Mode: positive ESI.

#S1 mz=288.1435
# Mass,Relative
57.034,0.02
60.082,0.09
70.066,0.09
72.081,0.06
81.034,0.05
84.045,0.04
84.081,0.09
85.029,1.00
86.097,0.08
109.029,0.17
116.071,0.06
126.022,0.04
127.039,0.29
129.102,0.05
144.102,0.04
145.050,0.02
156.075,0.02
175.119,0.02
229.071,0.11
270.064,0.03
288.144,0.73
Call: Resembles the [M]+ spectrum of CAR 5:1 (m/z 244.1543); the precursor differs by +CO2. Ion formula C13H22NO6+. The link is tentative. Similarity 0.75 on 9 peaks. tR 30 s.
Peak formulas, by exact mass: m/z 57.034 C3H5O+ | m/z 60.082 C3H10N+ | m/z 84.081 C5H10N+ | m/z 85.029 C4H5O2+ | m/z 127.039 C6H7O3+ | m/z 144.102 C7H14NO2+ | m/z 145.050 C6H9O4+ | m/z 229.071 C10H13O6+ | m/z 288.144 C13H22NO6+ precursor

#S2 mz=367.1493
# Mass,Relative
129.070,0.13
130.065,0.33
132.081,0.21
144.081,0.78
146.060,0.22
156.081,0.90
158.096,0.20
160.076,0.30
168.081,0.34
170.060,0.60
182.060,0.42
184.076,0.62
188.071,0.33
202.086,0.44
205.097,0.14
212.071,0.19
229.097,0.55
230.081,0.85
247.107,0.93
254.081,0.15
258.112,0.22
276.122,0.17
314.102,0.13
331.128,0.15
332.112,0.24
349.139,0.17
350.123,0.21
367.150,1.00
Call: Ion C17H23N2O7+; neutral C17H22N2O7, RDBE 8; structure open. tR 31 s.
Peak formulas, by exact mass: m/z 129.070 C10H9+ | m/z 130.065 C9H8N+ | m/z 132.081 C9H10N+ | m/z 144.081 C10H10N+ | m/z 146.060 C9H8NO+ | m/z 156.081 C11H10N+ | m/z 158.096 C11H12N+ | m/z 160.076 C10H10NO+ | m/z 168.081 C12H10N+ | m/z 170.060 C11H8NO+ | m/z 182.060 C12H8NO+ | m/z 184.076 C12H10NO+ | m/z 188.071 C11H10NO2+ | m/z 202.086 C12H12NO2+ | m/z 205.097 C11H13N2O2+ | m/z 229.097 C13H13N2O2+ | m/z 230.081 C13H12NO3+ | m/z 247.107 C13H15N2O3+ | m/z 254.081 C15H12NO3+ | m/z 258.112 C15H16NO3+ | m/z 276.122 C15H18NO4+ | m/z 314.102 C17H16NO5+ | m/z 331.128 C17H19N2O5+ | m/z 349.139 C17H21N2O6+ | m/z 350.123 C17H20NO7+ | m/z 367.150 C17H23N2O7+ precursor

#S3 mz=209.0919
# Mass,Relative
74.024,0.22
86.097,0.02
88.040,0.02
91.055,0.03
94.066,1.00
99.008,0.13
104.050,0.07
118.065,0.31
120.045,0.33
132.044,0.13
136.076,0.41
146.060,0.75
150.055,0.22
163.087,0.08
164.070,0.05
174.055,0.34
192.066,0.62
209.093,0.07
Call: C10H12N2O3, seen as [M+H]+. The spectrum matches Kynurenine, Nc1ccccc1C(=O)CC(N)C(=O)O (MSI level 2). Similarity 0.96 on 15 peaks. tR 32 s.
Peak formulas, by exact mass: m/z 74.024 C2H4NO2+ | m/z 88.040 C3H6NO2+ | m/z 94.066 C6H8N+ (*c1ccccc1N) | m/z 99.008 C4H3O3+ | m/z 104.050 C7H6N+ | m/z 118.065 C8H8N+ | m/z 120.045 C7H6NO+ (*C(=O)c1ccccc1N) | m/z 132.044 C8H6NO+ | m/z 136.076 C8H10NO+ (*CC(=O)c1ccccc1N) | m/z 146.060 C9H8NO+ | m/z 150.055 C8H8NO2+ | m/z 163.087 C9H11N2O+ | m/z 164.070 C9H10NO2+ | m/z 174.055 C10H8NO2+ | m/z 192.066 C10H10NO3+ | m/z 209.093 C10H13N2O3+ precursor

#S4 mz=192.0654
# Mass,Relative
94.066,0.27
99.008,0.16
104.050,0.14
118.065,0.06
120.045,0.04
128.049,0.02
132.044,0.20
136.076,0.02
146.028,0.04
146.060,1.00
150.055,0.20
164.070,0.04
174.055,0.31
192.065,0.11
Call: Composition C10H10NO3+; not identified further. (p = 1.00). tR 33 s.
Peak formulas, by exact mass: m/z 94.066 C6H8N+ | m/z 99.008 C4H3O3+ | m/z 104.050 C7H6N+ | m/z 118.065 C8H8N+ | m/z 132.044 C8H6NO+ | m/z 146.060 C9H8NO+ | m/z 150.055 C8H8NO2+ | m/z 164.070 C9H10NO2+ | m/z 174.055 C10H8NO2+ | m/z 192.065 C10H10NO3+ precursor

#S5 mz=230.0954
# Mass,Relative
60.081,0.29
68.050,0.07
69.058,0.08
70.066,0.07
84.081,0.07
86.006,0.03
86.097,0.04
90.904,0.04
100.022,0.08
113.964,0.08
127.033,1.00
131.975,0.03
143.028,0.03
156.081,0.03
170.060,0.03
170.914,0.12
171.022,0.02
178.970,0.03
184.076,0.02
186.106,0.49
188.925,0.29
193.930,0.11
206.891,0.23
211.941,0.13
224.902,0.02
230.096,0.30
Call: [M+H]+ of C9H15N3O2S. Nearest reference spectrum Ergothioneine, C[N+](C)(C)C(Cc1c[nH]c(=S)[nH]1)C(=O)[O-]; the fit is partial, so an isomer is as likely. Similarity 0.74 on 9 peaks. tR 35 s.
Peak formulas, by exact mass: m/z 60.081 C3H10N+ | m/z 68.050 C4H6N+ | m/z 86.006 C3H4NS+ | m/z 100.022 C4H6NS+ | m/z 127.033 C5H7N2S+ | m/z 143.028 C5H7N2OS+ | m/z 171.022 C6H7N2O2S+ | m/z 186.106 C8H16N3S+ | m/z 230.096 C9H16N3O2S+ precursor

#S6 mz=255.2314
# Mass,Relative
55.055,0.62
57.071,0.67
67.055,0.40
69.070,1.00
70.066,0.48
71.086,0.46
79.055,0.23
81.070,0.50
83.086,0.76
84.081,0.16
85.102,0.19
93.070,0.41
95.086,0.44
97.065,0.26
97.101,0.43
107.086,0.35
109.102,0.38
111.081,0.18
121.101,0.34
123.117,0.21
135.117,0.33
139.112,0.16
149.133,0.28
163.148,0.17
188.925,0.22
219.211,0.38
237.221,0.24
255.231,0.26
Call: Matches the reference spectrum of 16-hydroxypalmitic acid. Formula C16H32O3, ion [M+H-H2O]+, structure O=C(O)CCCCCCCCCCCCCCCO. The spectrum does not place double bonds or branches. tR 40 s.
Peak formulas, by exact mass: m/z 55.055 C4H7+ | m/z 57.071 C4H9+ | m/z 67.055 C5H7+ | m/z 69.070 C5H9+ | m/z 71.086 C5H11+ | m/z 79.055 C6H7+ | m/z 81.070 C6H9+ | m/z 83.086 C6H11+ | m/z 85.102 C6H13+ | m/z 93.070 C7H9+ | m/z 95.086 C7H11+ | m/z 97.065 C6H9O+ | m/z 97.101 C7H13+ | m/z 107.086 C8H11+ | m/z 109.102 C8H13+ | m/z 111.081 C7H11O+ | m/z 121.101 C9H13+ | m/z 123.117 C9H15+ | m/z 135.117 C10H15+ | m/z 139.112 C9H15O+ | m/z 219.211 C16H27+ | m/z 255.231 C16H31O2+ precursor

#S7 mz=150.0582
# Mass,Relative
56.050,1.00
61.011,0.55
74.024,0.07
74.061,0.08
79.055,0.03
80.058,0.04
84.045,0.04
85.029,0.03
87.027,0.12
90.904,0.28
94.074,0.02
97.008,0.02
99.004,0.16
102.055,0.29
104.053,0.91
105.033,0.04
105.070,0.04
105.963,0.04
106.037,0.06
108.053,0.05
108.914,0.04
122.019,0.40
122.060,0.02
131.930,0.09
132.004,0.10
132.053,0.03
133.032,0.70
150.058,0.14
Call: Level 3: C5H11NO2S | [M+H]+ | Methionine or isomer | CSCCC(N)C(=O)O. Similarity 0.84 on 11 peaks. tR 40 s.
Peak formulas, by exact mass: m/z 56.050 C3H6N+ | m/z 61.011 C2H5S+ | m/z 74.024 C2H4NO2+ | m/z 74.061 C3H8NO+ | m/z 84.045 C4H6NO+ | m/z 85.029 C4H5O2+ | m/z 87.027 C4H7S+ | m/z 102.055 C4H8NO2+ | m/z 104.053 C4H10NS+ | m/z 133.032 C5H9O2S+ | m/z 150.058 C5H12NO2S+ precursor

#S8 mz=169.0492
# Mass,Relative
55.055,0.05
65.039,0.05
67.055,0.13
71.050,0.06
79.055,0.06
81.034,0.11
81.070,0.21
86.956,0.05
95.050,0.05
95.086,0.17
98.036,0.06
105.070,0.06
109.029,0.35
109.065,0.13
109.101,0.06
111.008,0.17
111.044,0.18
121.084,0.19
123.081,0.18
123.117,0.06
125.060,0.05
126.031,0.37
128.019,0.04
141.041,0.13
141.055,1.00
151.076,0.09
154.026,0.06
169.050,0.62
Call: Composition C8H9O4+; not identified further. (p = 0.99). tR 41 s.
Peak formulas, by exact mass: m/z 55.055 C4H7+ | m/z 65.039 C5H5+ | m/z 67.055 C5H7+ | m/z 71.050 C4H7O+ | m/z 79.055 C6H7+ | m/z 81.034 C5H5O+ | m/z 81.070 C6H9+ | m/z 95.050 C6H7O+ | m/z 109.029 C6H5O2+ | m/z 111.008 C5H3O3+ | m/z 111.044 C6H7O2+ | m/z 125.060 C7H9O2+ | m/z 126.031 C6H6O3+• | m/z 141.055 C7H9O3+ | m/z 169.050 C8H9O4+ precursor

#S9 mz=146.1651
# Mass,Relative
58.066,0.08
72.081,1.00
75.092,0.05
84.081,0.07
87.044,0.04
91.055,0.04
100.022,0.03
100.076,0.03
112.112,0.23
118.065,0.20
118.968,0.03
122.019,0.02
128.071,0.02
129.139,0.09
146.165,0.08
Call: C7H19N3, seen as [M+H]+; assigned to spermidine, NCCCCNCCCN. Likely class: Organonitrogen compounds. (p = 0.96). tR 43 s.
Peak formulas, by exact mass: m/z 58.066 C3H8N+ | m/z 72.081 C4H10N+ (*CCCCN) | m/z 75.092 C3H11N2+ | m/z 129.139 C7H17N2+ | m/z 146.165 C7H20N3+ precursor
Ranked candidates for C7H19N3 [M+H]+: spermidine, NCCCCNCCCN: 0.96 | other: 0.04

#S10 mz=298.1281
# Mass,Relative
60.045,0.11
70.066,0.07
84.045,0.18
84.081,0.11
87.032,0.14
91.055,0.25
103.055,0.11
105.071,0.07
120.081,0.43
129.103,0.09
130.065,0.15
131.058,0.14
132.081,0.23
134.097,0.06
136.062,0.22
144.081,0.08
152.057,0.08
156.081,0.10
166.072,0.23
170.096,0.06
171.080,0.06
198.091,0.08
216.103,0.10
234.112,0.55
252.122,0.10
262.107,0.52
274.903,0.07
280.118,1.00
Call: C14H20NO6+; most likely C14H19NO6 as [M+H]+. No structure assigned. (p = 0.94). tR 43 s.
Peak formulas, by exact mass: m/z 60.045 C2H6NO+ | m/z 70.066 C4H8N+ | m/z 84.045 C4H6NO+ | m/z 84.081 C5H10N+ | m/z 91.055 C7H7+ | m/z 103.055 C8H7+ | m/z 105.071 C8H9+ | m/z 120.081 C8H10N+ | m/z 130.065 C9H8N+ | m/z 132.081 C9H10N+ | m/z 134.097 C9H12N+ | m/z 144.081 C10H10N+ | m/z 152.057 C4H10NO5+ | m/z 156.081 C11H10N+ | m/z 166.072 C5H12NO5+ | m/z 170.096 C12H12N+ | m/z 198.091 C13H12NO+ | m/z 216.103 C13H14NO2+ | m/z 234.112 C13H16NO3+ | m/z 262.107 C14H16NO4+ | m/z 280.118 C14H18NO5+
Ranked candidates for C14H19NO6 [M+H]+: O=C(O)C(Cc1ccccc1)NCC1(O)OCC(O)C1O: 0.24 | O=C(O)C(Cc1ccccc1)NCC(=O)C(O)C(O)CO: 0.19 | other: 0.57

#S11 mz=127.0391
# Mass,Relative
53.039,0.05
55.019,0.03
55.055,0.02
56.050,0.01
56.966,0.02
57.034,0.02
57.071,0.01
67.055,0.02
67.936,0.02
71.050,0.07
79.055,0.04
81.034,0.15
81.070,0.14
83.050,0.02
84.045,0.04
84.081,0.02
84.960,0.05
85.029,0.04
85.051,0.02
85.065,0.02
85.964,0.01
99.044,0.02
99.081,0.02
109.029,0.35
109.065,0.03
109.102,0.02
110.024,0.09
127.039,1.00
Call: Composition C6H7O3+; not identified further. (p = 1.00). tR 47 s.
Peak formulas, by exact mass: m/z 53.039 C4H5+ | m/z 55.019 C3H3O+ | m/z 55.055 C4H7+ | m/z 57.034 C3H5O+ | m/z 71.050 C4H7O+ | m/z 81.034 C5H5O+ | m/z 83.050 C5H7O+ | m/z 85.029 C4H5O2+ | m/z 99.044 C5H7O2+ | m/z 109.029 C6H5O2+ | m/z 127.039 C6H7O3+ precursor

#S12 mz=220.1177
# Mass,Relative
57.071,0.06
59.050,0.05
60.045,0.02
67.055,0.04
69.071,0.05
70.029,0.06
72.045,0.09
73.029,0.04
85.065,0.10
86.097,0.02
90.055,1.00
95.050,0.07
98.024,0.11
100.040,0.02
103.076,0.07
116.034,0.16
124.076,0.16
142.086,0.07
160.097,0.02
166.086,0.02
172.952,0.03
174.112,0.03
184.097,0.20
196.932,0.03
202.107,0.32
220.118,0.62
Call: Neutral formula C9H17NO5 ([M+H]+); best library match pantothenic acid, SMILES C(=O)(O)CCNC(=O)C(O)C(C)(C)CO. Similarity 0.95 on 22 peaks. tR 47 s.
Peak formulas, by exact mass: m/z 57.071 C4H9+ | m/z 59.050 C3H7O+ | m/z 67.055 C5H7+ | m/z 69.071 C5H9+ | m/z 70.029 C3H4NO+ | m/z 72.045 C3H6NO+ | m/z 73.029 C3H5O2+ | m/z 85.065 C5H9O+ | m/z 86.097 C5H12N+ | m/z 90.055 C3H8NO2+ | m/z 95.050 C6H7O+ | m/z 98.024 C4H4NO2+ | m/z 100.040 C4H6NO2+ | m/z 103.076 C5H11O2+ (*C(O)C(C)(C)CO) | m/z 116.034 C4H6NO3+ (*C(=O)NCCC(=O)O) | m/z 124.076 C7H10NO+ | m/z 142.086 C7H12NO2+ | m/z 160.097 C7H14NO3+ (*CNC(=O)C(O)C(C)(C)CO) | m/z 166.086 C9H12NO2+ | m/z 174.112 C8H16NO3+ | m/z 184.097 C9H14NO3+ | m/z 202.107 C9H16NO4+ | m/z 220.118 C9H18NO5+ precursor

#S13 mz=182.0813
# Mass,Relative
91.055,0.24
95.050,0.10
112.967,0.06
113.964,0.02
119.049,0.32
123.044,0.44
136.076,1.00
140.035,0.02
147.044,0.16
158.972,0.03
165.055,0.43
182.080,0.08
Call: Composition C9H12NO3+; not identified further. Likely class: Carboxylic acids and derivatives. (p = 1.00). tR 48 s.
Peak formulas, by exact mass: m/z 91.055 C7H7+ | m/z 95.050 C6H7O+ | m/z 119.049 C8H7O+ | m/z 123.044 C7H7O2+ | m/z 136.076 C8H10NO+ | m/z 147.044 C9H7O2+ | m/z 165.055 C9H9O3+ | m/z 182.080 C9H12NO3+ precursor

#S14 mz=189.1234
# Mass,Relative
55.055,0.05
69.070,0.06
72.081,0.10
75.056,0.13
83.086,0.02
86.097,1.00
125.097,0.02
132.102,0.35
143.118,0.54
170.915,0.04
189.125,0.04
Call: C8H17N2O3+; most likely C8H16N2O3 as [M+H]+. No structure assigned. (p = 0.95). tR 49 s.
Peak formulas, by exact mass: m/z 55.055 C4H7+ | m/z 69.070 C5H9+ | m/z 72.081 C4H10N+ | m/z 75.056 C2H7N2O+ | m/z 86.097 C5H12N+ | m/z 132.102 C6H14NO2+ | m/z 143.118 C7H15N2O+ | m/z 189.125 C8H17N2O3+ precursor
Ranked candidates for C8H16N2O3 [M+H]+: Gly-Ile, CCC(C)C(NC(=O)CN)C(=O)O: 0.15 | Gly-Leu, CC(C)CC(NC(=O)CN)C(=O)O: 0.12 | other: 0.73

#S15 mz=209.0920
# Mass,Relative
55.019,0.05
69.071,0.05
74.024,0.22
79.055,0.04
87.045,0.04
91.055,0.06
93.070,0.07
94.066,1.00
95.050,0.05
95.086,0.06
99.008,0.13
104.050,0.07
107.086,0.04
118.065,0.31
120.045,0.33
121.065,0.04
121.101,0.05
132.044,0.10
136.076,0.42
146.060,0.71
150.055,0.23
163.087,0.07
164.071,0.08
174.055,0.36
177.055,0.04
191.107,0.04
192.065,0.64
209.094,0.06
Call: Putatively Kynurenine (C10H12N2O3, [M+H]+): Nc1ccccc1C(=O)CC(N)C(=O)O. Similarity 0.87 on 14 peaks. tR 55 s.
Peak formulas, by exact mass: m/z 74.024 C2H4NO2+ | m/z 94.066 C6H8N+ (*c1ccccc1N) | m/z 99.008 C4H3O3+ | m/z 104.050 C7H6N+ | m/z 118.065 C8H8N+ | m/z 120.045 C7H6NO+ (*C(=O)c1ccccc1N) | m/z 132.044 C8H6NO+ | m/z 136.076 C8H10NO+ (*CC(=O)c1ccccc1N) | m/z 146.060 C9H8NO+ | m/z 150.055 C8H8NO2+ | m/z 163.087 C9H11N2O+ | m/z 164.071 C9H10NO2+ | m/z 174.055 C10H8NO2+ | m/z 192.065 C10H10NO3+ | m/z 209.094 C10H13N2O3+ precursor

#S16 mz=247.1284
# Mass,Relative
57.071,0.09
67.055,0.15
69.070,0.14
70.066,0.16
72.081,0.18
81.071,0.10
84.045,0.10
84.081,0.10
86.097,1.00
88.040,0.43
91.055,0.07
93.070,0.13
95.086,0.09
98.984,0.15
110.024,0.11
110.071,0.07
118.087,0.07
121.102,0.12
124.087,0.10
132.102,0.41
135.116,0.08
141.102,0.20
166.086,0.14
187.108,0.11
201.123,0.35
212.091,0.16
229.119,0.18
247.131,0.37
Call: Formula C10H18N2O5, ion [M+H]+. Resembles aspartylleucine (CC(C)CC(NC(=O)C(N)CC(=O)O)C(=O)O) but not peak for peak; possibly an isomer. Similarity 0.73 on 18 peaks. tR 57 s.
Peak formulas, by exact mass: m/z 69.070 C5H9+ | m/z 70.066 C4H8N+ | m/z 72.081 C4H10N+ | m/z 84.045 C4H6NO+ | m/z 84.081 C5H10N+ | m/z 86.097 C5H12N+ | m/z 88.040 C3H6NO2+ | m/z 110.024 C5H4NO2+ | m/z 132.102 C6H14NO2+ | m/z 141.102 C7H13N2O+ | m/z 166.086 C9H12NO2+ | m/z 187.108 C8H15N2O3+ | m/z 201.123 C9H17N2O3+ | m/z 229.119 C10H17N2O4+ | m/z 247.131 C10H19N2O5+ precursor

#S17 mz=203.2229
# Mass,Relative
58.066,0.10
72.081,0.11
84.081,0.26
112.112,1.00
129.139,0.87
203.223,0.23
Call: C10H26N4, seen as [M+H]+. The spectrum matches Spermine, NCCCNCCCCNCCCN (MSI level 2). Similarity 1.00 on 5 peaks. tR 59 s.
Peak formulas, by exact mass: m/z 58.066 C3H8N+ | m/z 72.081 C4H10N+ | m/z 84.081 C5H10N+ | m/z 129.139 C7H17N2+ (*CCCCNCCCN) | m/z 203.223 C10H27N4+ precursor

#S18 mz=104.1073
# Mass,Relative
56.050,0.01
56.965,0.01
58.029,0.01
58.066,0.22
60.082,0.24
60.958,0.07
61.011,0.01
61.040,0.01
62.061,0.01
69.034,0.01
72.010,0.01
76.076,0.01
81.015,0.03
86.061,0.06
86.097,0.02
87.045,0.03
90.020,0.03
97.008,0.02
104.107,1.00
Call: Composition C5H14NO+; not identified further. Likely class: Organonitrogen compounds. (p = 0.98). tR 59 s.
Peak formulas, by exact mass: m/z 58.066 C3H8N+ | m/z 60.082 C3H10N+ | m/z 62.061 C2H8NO+ | m/z 76.076 C3H10NO+ | m/z 86.097 C5H12N+ | m/z 104.107 C5H14NO+ precursor

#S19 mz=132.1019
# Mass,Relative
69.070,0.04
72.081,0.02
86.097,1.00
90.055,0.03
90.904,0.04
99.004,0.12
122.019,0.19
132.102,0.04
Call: Composition C6H14NO2+; not identified further. Likely class: Carboxylic acids and derivatives. May be an in-source fragment. (p = 1.00). tR 64 s.
Peak formulas, by exact mass: m/z 86.097 C5H12N+ | m/z 132.102 C6H14NO2+ precursor

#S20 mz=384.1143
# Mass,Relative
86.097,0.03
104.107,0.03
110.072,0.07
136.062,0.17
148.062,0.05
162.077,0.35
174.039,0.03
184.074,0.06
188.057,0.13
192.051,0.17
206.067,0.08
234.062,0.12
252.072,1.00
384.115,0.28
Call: [M+H]+ of S-N6-succinyladenosine (C14H17N5O8); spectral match. O=C(O)CC(Nc1ncnc2c1ncn2C1OC(CO)C(O)C1O)C(=O)O. Belongs to Nucleosides, nucleotides, and analogues > Purine nucleosides. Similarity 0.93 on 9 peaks. tR 64 s.
Peak formulas, by exact mass: m/z 136.062 C5H6N5+ protonated adenine | m/z 148.062 C6H6N5+ | m/z 384.115 C14H18N5O8+ precursor

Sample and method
Mass spectrometer: Q Exactive Plus
Run type: pooled QC
Method: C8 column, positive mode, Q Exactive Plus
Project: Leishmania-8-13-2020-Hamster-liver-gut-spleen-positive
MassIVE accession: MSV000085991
